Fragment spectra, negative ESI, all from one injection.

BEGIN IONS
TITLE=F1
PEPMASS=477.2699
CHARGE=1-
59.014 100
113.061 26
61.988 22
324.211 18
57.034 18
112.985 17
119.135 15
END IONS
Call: The ion is C23H41O10-. This ion alone may not settle the call. Elutes at 1.9 min. CE 30.

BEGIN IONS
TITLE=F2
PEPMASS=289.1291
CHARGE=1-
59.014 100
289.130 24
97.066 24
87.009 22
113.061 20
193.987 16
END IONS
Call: The ion is C13H21O7-. Elutes at 1.9 min. CE 30.

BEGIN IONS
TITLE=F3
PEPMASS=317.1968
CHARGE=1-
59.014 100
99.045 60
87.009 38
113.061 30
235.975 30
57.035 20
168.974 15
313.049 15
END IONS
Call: The ion is C16H29O6-. Elutes at 2.0 min. CE 30.

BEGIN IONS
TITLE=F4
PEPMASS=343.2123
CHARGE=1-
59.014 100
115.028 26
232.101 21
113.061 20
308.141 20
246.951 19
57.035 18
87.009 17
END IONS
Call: The ion is C18H31O6-. Elutes at 2.0 min. CE 30.

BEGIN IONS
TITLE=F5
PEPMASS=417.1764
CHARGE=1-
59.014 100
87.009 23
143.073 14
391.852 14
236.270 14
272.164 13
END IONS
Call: The ion is C19H29O10-. Elutes at 2.0 min. CE 30.

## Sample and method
Source: Caenorhabditis elegans
MS platform: Thermo Orbitrap ID-X Tribrid
Time: day 1 adult
Medium: NGM plates with OP50, 51 mM NaCl
Genotype: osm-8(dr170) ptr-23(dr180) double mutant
Material: whole worms (day 1 adults)
Method: negative mode lipidomics, C18
This injection: sample source: C.Elegans tissue
Study: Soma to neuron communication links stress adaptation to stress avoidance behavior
